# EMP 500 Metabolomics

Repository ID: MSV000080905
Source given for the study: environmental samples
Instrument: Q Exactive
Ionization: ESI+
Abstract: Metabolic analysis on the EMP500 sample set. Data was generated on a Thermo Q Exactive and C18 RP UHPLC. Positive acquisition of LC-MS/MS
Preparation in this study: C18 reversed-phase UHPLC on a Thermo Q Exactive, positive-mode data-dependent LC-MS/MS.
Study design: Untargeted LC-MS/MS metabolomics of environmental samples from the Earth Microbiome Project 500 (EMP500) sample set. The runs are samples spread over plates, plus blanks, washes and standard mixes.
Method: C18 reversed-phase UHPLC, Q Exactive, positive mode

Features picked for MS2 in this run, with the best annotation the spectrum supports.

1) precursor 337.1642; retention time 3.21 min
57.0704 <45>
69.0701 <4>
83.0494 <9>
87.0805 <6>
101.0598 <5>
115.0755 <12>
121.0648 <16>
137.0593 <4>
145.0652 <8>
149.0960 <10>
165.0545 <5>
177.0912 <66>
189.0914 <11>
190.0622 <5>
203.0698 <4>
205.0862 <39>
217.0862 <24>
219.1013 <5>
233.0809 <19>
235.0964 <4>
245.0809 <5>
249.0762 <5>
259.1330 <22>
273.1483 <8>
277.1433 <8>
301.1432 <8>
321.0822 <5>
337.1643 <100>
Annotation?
Likely formula C18H24O6 ([M+H]+, ion C18H25O6+). Confidence 0.86.
Fragment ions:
337.1643 precursor
301.1432 C18H21O4+ (loss of 2 H2O)
277.1433 C16H21O4+ (loss of C2H4O2)
273.1483 C17H21O3+ (loss of CH2O2 + H2O)
259.1330 C16H19O3+ (loss of C2H6O3)
249.0762 C13H13O5+ (loss of C5H12O)
235.0964 C13H15O4+
233.0809 C13H13O4+
219.1013 C13H15O3+
217.0862 C13H13O3+
205.0862 C12H13O3+
203.0698 C12H11O3+
189.0914 C12H13O2+
177.0912 C11H13O2+
165.0545 C9H9O3+
149.0960 C10H13O+
145.0652 C10H9O+
137.0593 C8H9O2+
121.0648 C8H9O+
115.0755 C6H11O2+
101.0598 C5H9O2+
87.0805 C5H11O+
83.0494 C5H7O+
69.0701 C5H9+
57.0704 C4H9+

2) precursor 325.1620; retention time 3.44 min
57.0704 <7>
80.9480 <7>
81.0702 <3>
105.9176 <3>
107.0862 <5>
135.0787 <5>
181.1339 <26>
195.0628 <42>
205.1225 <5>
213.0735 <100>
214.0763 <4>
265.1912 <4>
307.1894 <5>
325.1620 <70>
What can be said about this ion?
Likely formula C15H26O6 ([M+Na]+, ion C15H26NaO6+). Confidence 0.96.
Fragment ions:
325.1620 precursor
213.0735 C8H14NaO5+
205.1225 C13H17O2+
195.0628 C8H12NaO4+
135.0787 C7H12NaO+
107.0862 C8H11+
57.0704 C4H9+

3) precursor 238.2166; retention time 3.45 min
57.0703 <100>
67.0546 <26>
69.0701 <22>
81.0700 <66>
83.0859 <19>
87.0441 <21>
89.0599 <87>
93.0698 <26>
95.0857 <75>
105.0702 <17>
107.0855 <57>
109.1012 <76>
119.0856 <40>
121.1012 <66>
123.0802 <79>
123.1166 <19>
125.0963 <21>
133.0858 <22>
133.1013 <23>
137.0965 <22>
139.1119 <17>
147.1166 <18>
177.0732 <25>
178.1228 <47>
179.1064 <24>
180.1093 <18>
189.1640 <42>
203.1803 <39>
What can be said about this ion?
Likely formula C15H24O ([M+NH4]+, ion C15H28NO+). Confidence 0.94.
Fragment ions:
203.1803 C15H23+ (loss of H2O + NH3)
189.1640 C14H21+ (loss of CH7NO)
139.1119 C9H15O+ (loss of C6H13N)
137.0965 C9H13O+
125.0963 C8H13O+
123.1166 C9H15+
123.0802 C8H11O+
121.1012 C9H13+
119.0856 C9H11+
109.1012 C8H13+
107.0855 C8H11+
105.0702 C8H9+
95.0857 C7H11+
93.0698 C7H9+
83.0859 C6H11+
81.0700 C6H9+
69.0701 C5H9+
67.0546 C5H7+
57.0703 C4H9+

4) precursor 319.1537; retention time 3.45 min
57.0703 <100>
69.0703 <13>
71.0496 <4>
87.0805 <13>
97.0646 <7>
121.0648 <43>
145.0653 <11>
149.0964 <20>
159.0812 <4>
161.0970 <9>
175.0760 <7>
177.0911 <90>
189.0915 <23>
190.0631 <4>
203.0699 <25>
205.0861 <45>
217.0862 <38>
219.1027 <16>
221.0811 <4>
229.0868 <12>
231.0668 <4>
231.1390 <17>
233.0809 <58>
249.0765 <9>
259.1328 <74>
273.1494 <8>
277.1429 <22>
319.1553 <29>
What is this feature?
Likely formula C18H22O5 ([M+H]+, ion C18H23O5+). Confidence 0.84.
Fragment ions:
319.1553 precursor
277.1429 C16H21O4+ (loss of C2H2O)
273.1494 C17H21O3+ (loss of CH2O2)
259.1328 C16H19O3+ (loss of C2H4O2)
249.0765 C13H13O5+ (loss of C5H10)
233.0809 C13H13O4+ (loss of C5H10O)
231.1390 C15H19O2+ (loss of C3H4O3)
229.0868 C14H13O3+ (loss of C4H10O2)
221.0811 C12H13O4+ (loss of C6H10O)
219.1027 C13H15O3+
217.0862 C13H13O3+
205.0861 C12H13O3+
203.0699 C12H11O3+
189.0915 C12H13O2+
177.0911 C11H13O2+
175.0760 C11H11O2+
161.0970 C11H13O+
159.0812 C11H11O+
149.0964 C10H13O+
145.0653 C10H9O+
121.0648 C8H9O+
97.0646 C6H9O+
87.0805 C5H11O+
69.0703 C5H9+
57.0703 C4H9+

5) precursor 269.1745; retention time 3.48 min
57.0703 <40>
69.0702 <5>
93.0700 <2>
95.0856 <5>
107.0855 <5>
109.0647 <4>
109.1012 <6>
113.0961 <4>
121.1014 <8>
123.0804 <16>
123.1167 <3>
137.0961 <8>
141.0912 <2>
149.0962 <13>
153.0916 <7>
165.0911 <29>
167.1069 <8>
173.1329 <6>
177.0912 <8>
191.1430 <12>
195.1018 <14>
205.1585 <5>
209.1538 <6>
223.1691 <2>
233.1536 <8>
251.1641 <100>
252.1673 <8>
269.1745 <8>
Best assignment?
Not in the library, but it fragments like 2-((1S)-1-Hydroxypentyl)-4-methoxy-2,3-dihydropyran-6-one (CCCCC(O)C1CC(OC)=CC(=O)O1) offset by +54.0470 = +C4H6. Likely C15H24O4, observed as [M+H]+. The link is tentative.
Fragment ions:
269.1745 precursor
251.1641 C15H23O3+ (loss of H2O)
233.1536 C15H21O2+ (loss of 2 H2O)
223.1691 C14H23O2+ (loss of CH2O2)
209.1538 C13H21O2+ (loss of C2H4O2)
205.1585 C14H21O+ (loss of CH2O2 + H2O)
195.1018 C11H15O3+ (loss of C4H10O)
191.1430 C13H19O+ (loss of C2H6O3)
173.1329 C13H17+ (loss of C2H8O4)
167.1069 C10H15O2+
165.0911 C10H13O2+
149.0962 C10H13O+
141.0912 C8H13O2+
137.0961 C9H13O+
123.1167 C9H15+
123.0804 C8H11O+
121.1014 C9H13+
109.1012 C8H13+
109.0647 C7H9O+
95.0856 C7H11+
93.0700 C7H9+
69.0702 C5H9+
57.0703 C4H9+

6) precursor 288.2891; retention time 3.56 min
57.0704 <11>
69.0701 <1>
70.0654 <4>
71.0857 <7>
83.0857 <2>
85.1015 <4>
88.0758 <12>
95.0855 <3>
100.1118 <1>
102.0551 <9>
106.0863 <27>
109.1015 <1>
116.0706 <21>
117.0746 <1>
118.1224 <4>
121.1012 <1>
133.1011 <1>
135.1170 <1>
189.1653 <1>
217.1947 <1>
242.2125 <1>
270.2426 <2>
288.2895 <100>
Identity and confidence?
The ion is C17H38NO2+. Confidence 0.99.
Fragment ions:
288.2895 precursor
95.0855 C7H11+
85.1015 C6H13+
83.0857 C6H11+
71.0857 C5H11+
57.0704 C4H9+

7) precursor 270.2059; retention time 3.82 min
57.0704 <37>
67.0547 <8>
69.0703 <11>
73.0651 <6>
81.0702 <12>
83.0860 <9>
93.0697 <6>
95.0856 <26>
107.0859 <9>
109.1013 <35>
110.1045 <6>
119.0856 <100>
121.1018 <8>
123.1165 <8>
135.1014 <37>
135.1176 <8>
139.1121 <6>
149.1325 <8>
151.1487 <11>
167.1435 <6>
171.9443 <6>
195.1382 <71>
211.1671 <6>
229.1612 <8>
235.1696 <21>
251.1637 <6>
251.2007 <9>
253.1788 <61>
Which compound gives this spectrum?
The ion is C15H28NO3+. Confidence 1.00.
Fragment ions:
253.1788 C15H25O3+ (loss of NH3)
235.1696 C15H23O2+ (loss of H2O + NH3)
195.1382 C12H19O2+ (loss of C3H9NO)
167.1435 C11H19O+
151.1487 C11H19+
149.1325 C11H17+
139.1121 C9H15O+
135.1176 C10H15+
135.1014 C6H15O3+
123.1165 C9H15+
121.1018 C9H13+
119.0856 C9H11+
109.1013 C8H13+
107.0859 C8H11+
95.0856 C7H11+
93.0697 C7H9+
83.0860 C6H11+
81.0702 C6H9+
73.0651 C4H9O+
69.0703 C5H9+
67.0547 C5H7+
57.0704 C4H9+

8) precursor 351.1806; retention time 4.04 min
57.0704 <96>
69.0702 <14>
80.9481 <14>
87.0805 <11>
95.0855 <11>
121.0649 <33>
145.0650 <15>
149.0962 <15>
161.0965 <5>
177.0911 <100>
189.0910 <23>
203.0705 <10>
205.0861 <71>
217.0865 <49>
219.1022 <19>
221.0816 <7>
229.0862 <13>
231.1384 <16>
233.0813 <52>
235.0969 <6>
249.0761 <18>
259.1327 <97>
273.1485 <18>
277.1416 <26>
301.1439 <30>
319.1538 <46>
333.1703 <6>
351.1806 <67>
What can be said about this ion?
Likely formula C19H26O6 ([M+H]+, ion C19H27O6+). Confidence 0.86.
Fragment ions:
351.1806 precursor
333.1703 C19H25O5+ (loss of H2O)
319.1538 C18H23O5+ (loss of CH4O)
301.1439 C18H21O4+ (loss of CH6O2)
273.1485 C17H21O3+ (loss of C2H6O3)
259.1327 C16H19O3+ (loss of C3H8O3)
249.0761 C13H13O5+
235.0969 C13H15O4+
233.0813 C13H13O4+
231.1384 C15H19O2+
221.0816 C12H13O4+
219.1022 C13H15O3+
217.0865 C13H13O3+
205.0861 C12H13O3+
203.0705 C12H11O3+
189.0910 C12H13O2+
177.0911 C11H13O2+
161.0965 C11H13O+
149.0962 C10H13O+
145.0650 C10H9O+
121.0649 C8H9O+
95.0855 C7H11+
87.0805 C5H11O+
69.0702 C5H9+
57.0704 C4H9+

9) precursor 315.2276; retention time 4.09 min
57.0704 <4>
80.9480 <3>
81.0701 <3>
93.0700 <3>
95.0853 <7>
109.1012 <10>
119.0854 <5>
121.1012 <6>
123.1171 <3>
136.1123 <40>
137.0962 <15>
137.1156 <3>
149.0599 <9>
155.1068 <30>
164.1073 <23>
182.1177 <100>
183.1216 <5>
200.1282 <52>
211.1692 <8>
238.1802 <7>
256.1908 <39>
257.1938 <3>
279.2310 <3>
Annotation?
The ion is C16H31N2O4+. Confidence 1.00.
Fragment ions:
256.1908 C14H26NO3+ (loss of C2H5NO)
238.1802 C14H24NO2+ (loss of C2H7NO2)
211.1692 C13H23O2+
200.1282 C10H18NO3+
182.1177 C10H16NO2+
164.1073 C10H14NO+
155.1068 C9H15O2+
149.0599 C9H9O2+
137.0962 C9H13O+
136.1123 C9H14N+
121.1012 C9H13+
119.0854 C9H11+
109.1012 C8H13+
95.0853 C7H11+
57.0704 C4H9+

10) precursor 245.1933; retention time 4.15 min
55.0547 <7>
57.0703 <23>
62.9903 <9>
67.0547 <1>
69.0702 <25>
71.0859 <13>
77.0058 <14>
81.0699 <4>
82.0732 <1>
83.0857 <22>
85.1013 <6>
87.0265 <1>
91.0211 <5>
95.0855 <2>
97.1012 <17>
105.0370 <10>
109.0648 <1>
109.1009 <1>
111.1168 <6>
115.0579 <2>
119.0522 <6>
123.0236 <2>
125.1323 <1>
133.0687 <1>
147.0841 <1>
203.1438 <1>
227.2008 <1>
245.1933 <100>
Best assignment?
Likely formula C14H28OS ([M+H]+, ion C14H29OS+). Confidence 0.80.
Fragment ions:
245.1933 precursor
147.0841 C7H15OS+ (loss of C7H14)
133.0687 C6H13OS+
125.1323 C9H17+
119.0522 C5H11OS+
115.0579 C6H11S+
111.1168 C8H15+
109.1009 C8H13+
105.0370 C4H9OS+
97.1012 C7H13+
95.0855 C7H11+
91.0211 C3H7OS+
87.0265 C4H7S+
85.1013 C6H13+
83.0857 C6H11+
81.0699 C6H9+
77.0058 C2H5OS+
71.0859 C5H11+
69.0702 C5H9+
67.0547 C5H7+
62.9903 CH3OS+
57.0703 C4H9+
55.0547 C4H7+

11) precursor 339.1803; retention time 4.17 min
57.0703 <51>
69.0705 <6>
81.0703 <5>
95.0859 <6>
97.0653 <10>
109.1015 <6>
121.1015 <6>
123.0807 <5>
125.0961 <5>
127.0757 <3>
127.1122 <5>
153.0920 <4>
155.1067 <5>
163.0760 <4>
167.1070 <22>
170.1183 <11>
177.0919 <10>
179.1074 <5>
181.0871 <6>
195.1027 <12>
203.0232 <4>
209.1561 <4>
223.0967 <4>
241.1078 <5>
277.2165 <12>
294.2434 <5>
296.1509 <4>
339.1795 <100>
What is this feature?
The ion is C18H27O6+. Confidence 0.91.
Fragment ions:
339.1795 precursor
241.1078 C12H17O5+ (loss of C6H10O)
223.0967 C12H15O4+
195.1027 C11H15O3+
181.0871 C10H13O3+
179.1074 C11H15O2+
177.0919 C11H13O2+
167.1070 C10H15O2+
163.0760 C10H11O2+
155.1067 C9H15O2+
153.0920 C9H13O2+
127.1122 C8H15O+
127.0757 C7H11O2+
125.0961 C8H13O+
123.0807 C8H11O+
121.1015 C9H13+
109.1015 C8H13+
97.0653 C6H9O+
95.0859 C7H11+
81.0703 C6H9+
69.0705 C5H9+
57.0703 C4H9+

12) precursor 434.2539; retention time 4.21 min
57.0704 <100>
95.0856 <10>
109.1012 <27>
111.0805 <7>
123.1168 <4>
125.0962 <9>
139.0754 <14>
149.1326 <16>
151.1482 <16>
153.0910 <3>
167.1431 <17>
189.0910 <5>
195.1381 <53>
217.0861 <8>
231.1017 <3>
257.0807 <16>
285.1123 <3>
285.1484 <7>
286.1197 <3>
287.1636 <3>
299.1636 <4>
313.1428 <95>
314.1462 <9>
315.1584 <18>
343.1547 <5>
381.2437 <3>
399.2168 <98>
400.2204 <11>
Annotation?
Likely formula C24H32O6 ([M+NH4]+, ion C24H36NO6+). Confidence 0.90.
Fragment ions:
399.2168 C24H31O5+ (loss of H2O + NH3)
315.1584 C19H23O4+
299.1636 C19H23O3+
285.1484 C18H21O3+
217.0861 C13H13O3+
195.1381 C12H19O2+
189.0910 C12H13O2+
167.1431 C11H19O+
151.1482 C11H19+
149.1326 C11H17+
139.0754 C8H11O2+
125.0962 C8H13O+
123.1168 C9H15+
111.0805 C7H11O+
109.1012 C8H13+
95.0856 C7H11+
57.0704 C4H9+

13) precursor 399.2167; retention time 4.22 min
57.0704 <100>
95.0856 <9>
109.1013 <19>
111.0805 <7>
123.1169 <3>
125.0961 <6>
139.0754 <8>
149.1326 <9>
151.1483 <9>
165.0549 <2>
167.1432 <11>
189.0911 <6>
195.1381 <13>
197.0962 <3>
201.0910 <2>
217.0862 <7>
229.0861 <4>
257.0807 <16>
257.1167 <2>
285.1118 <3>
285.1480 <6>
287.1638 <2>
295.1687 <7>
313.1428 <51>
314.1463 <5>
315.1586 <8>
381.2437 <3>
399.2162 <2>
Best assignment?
The ion is C24H31O5+. Confidence 0.96.
Fragment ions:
399.2162 precursor
315.1586 C19H23O4+ (loss of C5H8O)
313.1428 C19H21O4+ (loss of C5H10O)
295.1687 C20H23O2+
285.1480 C18H21O3+
257.0807 C15H13O4+
217.0862 C13H13O3+
195.1381 C12H19O2+
189.0911 C12H13O2+
167.1432 C11H19O+
151.1483 C11H19+
149.1326 C11H17+
139.0754 C8H11O2+
125.0961 C8H13O+
111.0805 C7H11O+
109.1013 C8H13+
95.0856 C7H11+
57.0704 C4H9+

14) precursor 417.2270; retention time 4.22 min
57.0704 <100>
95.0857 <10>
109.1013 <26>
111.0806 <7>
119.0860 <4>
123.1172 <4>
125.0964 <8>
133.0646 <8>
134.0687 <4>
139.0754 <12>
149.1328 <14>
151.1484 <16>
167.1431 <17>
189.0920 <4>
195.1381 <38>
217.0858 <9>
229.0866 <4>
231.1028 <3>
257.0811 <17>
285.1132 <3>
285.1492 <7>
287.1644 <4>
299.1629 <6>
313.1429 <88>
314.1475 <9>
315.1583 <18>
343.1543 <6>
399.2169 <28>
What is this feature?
The ion is C24H33O6+. Confidence 0.99.
Fragment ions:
399.2169 C24H31O5+ (loss of H2O)
343.1543 C20H23O5+ (loss of C4H10O)
315.1583 C19H23O4+
313.1429 C19H21O4+
299.1629 C19H23O3+
287.1644 C18H23O3+
285.1492 C18H21O3+
257.0811 C15H13O4+
217.0858 C13H13O3+
195.1381 C12H19O2+
189.0920 C12H13O2+
167.1431 C11H19O+
151.1484 C11H19+
149.1328 C11H17+
139.0754 C8H11O2+
133.0646 C9H9O+
125.0964 C8H13O+
123.1172 C9H15+
111.0806 C7H11O+
109.1013 C8H13+
95.0857 C7H11+
57.0704 C4H9+

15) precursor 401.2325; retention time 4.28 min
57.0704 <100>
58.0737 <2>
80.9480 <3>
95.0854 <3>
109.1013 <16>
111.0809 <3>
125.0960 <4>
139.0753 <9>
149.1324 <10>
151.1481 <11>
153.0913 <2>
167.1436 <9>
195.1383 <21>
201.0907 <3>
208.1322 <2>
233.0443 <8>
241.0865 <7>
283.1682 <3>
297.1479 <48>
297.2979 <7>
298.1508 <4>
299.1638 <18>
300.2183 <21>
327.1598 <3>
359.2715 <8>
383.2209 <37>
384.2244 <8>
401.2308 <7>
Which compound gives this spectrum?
The ion is C24H33O5+. Confidence 0.97.
Fragment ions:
401.2308 precursor
383.2209 C24H31O4+ (loss of H2O)
299.1638 C19H23O3+
297.1479 C19H21O3+
241.0865 C15H13O3+
233.0443 C12H9O5+
195.1383 C12H19O2+
167.1436 C11H19O+
151.1481 C11H19+
149.1324 C11H17+
139.0753 C8H11O2+
125.0960 C8H13O+
109.1013 C8H13+
57.0704 C4H9+

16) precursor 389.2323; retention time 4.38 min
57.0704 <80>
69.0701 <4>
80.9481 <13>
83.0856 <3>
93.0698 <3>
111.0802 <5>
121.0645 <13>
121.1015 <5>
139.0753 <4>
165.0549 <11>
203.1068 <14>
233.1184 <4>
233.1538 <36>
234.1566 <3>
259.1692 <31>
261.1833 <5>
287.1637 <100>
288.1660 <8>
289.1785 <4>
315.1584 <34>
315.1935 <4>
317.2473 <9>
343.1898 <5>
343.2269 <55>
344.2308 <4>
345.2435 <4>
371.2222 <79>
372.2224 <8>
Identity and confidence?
The ion is C23H33O5+. Confidence 0.99.
Fragment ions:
371.2222 C23H31O4+ (loss of H2O)
345.2435 C22H33O3+ (loss of CO2)
343.2269 C22H31O3+ (loss of CH2O2)
343.1898 C21H27O4+ (loss of C2H6O)
317.2473 C21H33O2+ (loss of C2O3)
315.1584 C19H23O4+ (loss of C4H10O)
287.1637 C18H23O3+
259.1692 C17H23O2+
233.1538 C15H21O2+
203.1068 C13H15O2+
165.0549 C9H9O3+
121.1015 C9H13+
121.0645 C8H9O+
111.0802 C7H11O+
57.0704 C4H9+

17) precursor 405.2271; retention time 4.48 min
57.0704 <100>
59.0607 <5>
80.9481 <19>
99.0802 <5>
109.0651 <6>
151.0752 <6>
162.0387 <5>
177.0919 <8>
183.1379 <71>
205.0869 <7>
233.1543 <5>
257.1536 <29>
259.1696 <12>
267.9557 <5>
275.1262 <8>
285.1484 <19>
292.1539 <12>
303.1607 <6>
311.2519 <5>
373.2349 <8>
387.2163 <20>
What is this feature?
Best ion formula, uncertain: C23H33O6+. Confidence 0.81.
Fragment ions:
387.2163 C23H31O5+ (loss of H2O)
303.1607 C18H23O4+
285.1484 C18H21O3+
259.1696 C17H23O2+
257.1536 C17H21O2+
233.1543 C15H21O2+
205.0869 C12H13O3+
183.1379 C11H19O2+
177.0919 C11H13O2+
151.0752 C9H11O2+
109.0651 C7H9O+
99.0802 C6H11O+
57.0704 C4H9+

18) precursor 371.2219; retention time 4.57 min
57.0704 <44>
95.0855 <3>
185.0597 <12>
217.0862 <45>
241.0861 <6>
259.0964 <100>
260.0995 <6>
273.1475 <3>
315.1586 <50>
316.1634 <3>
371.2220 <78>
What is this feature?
The ion is C23H31O4+. Confidence 1.00.
Fragment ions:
371.2220 precursor
315.1586 C19H23O4+ (loss of C4H8)
259.0964 C15H15O4+
241.0861 C15H13O3+
217.0862 C13H13O3+
185.0597 C12H9O2+
57.0704 C4H9+

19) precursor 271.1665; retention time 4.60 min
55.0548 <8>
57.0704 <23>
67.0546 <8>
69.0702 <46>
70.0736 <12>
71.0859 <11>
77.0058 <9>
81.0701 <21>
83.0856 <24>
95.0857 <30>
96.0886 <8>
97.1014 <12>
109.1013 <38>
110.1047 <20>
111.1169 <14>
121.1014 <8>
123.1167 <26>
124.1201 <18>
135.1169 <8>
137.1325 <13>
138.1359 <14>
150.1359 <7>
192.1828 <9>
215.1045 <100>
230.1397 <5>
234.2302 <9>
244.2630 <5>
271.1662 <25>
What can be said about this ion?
The ion is C16H24NaO2+. Another ion of the same compound would help confirm this. Confidence 0.93.
Fragment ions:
271.1662 precursor
215.1045 C12H16NaO2+ (loss of C4H8)
137.1325 C10H17+
135.1169 C10H15+
123.1167 C9H15+
121.1014 C9H13+
111.1169 C8H15+
109.1013 C8H13+
97.1014 C7H13+
95.0857 C7H11+
83.0856 C6H11+
81.0701 C6H9+
71.0859 C5H11+
69.0702 C5H9+
67.0546 C5H7+
57.0704 C4H9+
55.0548 C4H7+

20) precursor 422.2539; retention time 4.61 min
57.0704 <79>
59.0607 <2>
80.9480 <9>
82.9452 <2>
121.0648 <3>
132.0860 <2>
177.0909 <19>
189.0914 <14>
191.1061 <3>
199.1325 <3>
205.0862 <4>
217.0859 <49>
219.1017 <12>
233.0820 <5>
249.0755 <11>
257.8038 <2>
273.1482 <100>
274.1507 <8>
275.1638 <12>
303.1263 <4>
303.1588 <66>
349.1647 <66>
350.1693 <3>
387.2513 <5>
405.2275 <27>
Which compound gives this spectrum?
Likely formula C23H32O6 ([M+NH4]+, ion C23H36NO6+). Confidence 0.85.
Fragment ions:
405.2275 C23H33O6+ (loss of NH3)
349.1647 C19H25O6+ (loss of C4H11N)
303.1588 C18H23O4+
275.1638 C17H23O3+
273.1482 C17H21O3+
249.0755 C13H13O5+
233.0820 C13H13O4+
219.1017 C13H15O3+
217.0859 C13H13O3+
189.0914 C12H13O2+
177.0909 C11H13O2+
57.0704 C4H9+
